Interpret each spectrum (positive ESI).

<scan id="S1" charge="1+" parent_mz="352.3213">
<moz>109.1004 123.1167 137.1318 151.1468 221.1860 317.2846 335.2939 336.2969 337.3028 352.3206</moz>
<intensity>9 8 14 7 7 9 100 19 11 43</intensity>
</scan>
Composition C22H42NO2+; not identified further. tR 452 s.
Peak formulas, by exact mass: 109.1004 C8H13+; 123.1167 C9H15+; 137.1318 C10H17+; 317.2846 C22H37O+; 335.2939 C22H39O2+; 352.3206 precursor

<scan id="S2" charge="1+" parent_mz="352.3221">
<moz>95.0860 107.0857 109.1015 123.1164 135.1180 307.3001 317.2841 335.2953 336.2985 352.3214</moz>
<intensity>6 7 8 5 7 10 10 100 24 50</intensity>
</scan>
Composition C22H42NO2+; not identified further. tR 455 s.
Peak formulas, by exact mass: 95.0860 C7H11+; 107.0857 C8H11+; 109.1015 C8H13+; 123.1164 C9H15+; 307.3001 C21H39O+; 317.2841 C22H37O+; 335.2953 C22H39O2+; 352.3214 precursor

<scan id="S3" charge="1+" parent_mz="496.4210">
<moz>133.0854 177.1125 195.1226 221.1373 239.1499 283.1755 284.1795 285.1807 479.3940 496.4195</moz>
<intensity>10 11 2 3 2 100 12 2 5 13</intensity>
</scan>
Ion C26H58NO7+, likely [M+NH4]+ of C26H54O7; structure open. tR 464 s.
Peak formulas, by exact mass: 283.1755 C12H27O7+; 479.3940 C26H55O7+; 496.4195 precursor
Chance of each structure for C26H54O7 [M+NH4]+: 3,6,9,12,15,18-Hexaoxadotriacontan-1-ol, CCCCCCCCCCCCCCOCCOCCOCCOCCOCCOCCO: 28%; CCCCCCCCCCCCC(C)OCCOCCOCCOCCOCCOCCO (in silico): 5%; not listed: 67%

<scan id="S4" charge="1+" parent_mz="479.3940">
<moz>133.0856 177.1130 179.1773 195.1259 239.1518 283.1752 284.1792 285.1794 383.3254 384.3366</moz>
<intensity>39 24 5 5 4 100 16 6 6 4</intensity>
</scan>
Ion C26H55O7+, likely [M+H]+ of C26H54O7; structure open. tR 464 s.
Peak formulas, by exact mass: 283.1752 C12H27O7+
Chance of each structure for C26H54O7 [M+H]+: CCCCCCCCCCCCC(C)OCCOCCOCCOCCOCCOCCO (in silico): 12%; 3,6,9,12,15,18-Hexaoxadotriacontan-1-ol, CCCCCCCCCCCCCCOCCOCCOCCOCCOCCOCCO: 12%; not listed: 76%

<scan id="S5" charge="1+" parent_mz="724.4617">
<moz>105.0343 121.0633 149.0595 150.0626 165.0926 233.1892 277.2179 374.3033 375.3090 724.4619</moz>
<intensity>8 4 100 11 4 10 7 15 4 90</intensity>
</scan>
Ion C39H66NO11+, likely [M+NH4]+ of C39H62O11; structure open. Class: Benzene and substituted derivatives. tR 470 s.
Peak formulas, by exact mass: 105.0343 C7H5O+; 149.0595 C9H9O2+; 233.1892 C16H25O+; 277.2179 C18H29O2+; 374.3033 C24H40NO2+; 724.4619 precursor
Chance of each structure for C39H62O11 [M+NH4]+: CCCCCCCCc1ccc(OCCOCCOCCOCCOCCOCCOCCOCCOCCOC(=O)c2ccccc2)cc1: 43%; CC(C)(C)CC(C)(C)c1ccc(OCCOCCOCCOCCOCCOCCOCCOCCOCCOC(=O)c2ccccc2)cc1 (in silico): 8%; not listed: 49%

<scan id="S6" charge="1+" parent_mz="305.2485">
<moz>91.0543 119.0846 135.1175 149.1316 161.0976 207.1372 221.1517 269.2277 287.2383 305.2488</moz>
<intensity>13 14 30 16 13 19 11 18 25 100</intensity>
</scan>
Composition C20H33O2+; not identified further. tR 479 s.
Peak formulas, by exact mass: 91.0543 C7H7+; 119.0846 C9H11+; 135.1175 C10H15+; 149.1316 C11H17+; 207.1372 C13H19O2+; 269.2277 C20H29+; 287.2383 C20H31O+; 305.2488 precursor

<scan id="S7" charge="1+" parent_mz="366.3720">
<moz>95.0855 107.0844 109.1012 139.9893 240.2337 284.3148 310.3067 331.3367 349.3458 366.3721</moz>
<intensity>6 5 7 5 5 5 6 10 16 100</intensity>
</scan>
Lipid FA 24:1 amide (C24H47NO, [M+H]+); chains and positions are not fixed. tR 660 s.
Peak formulas, by exact mass: 95.0855 C7H11+; 107.0844 C8H11+; 109.1012 C8H13+; 240.2337 C15H30NO+; 331.3367 C24H43+; 349.3458 C24H45O+; 366.3721 precursor

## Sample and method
Sample origin: Cyanobacteria
MS platform: maXis
Title: Cyanobacteria Plate 32 33 34
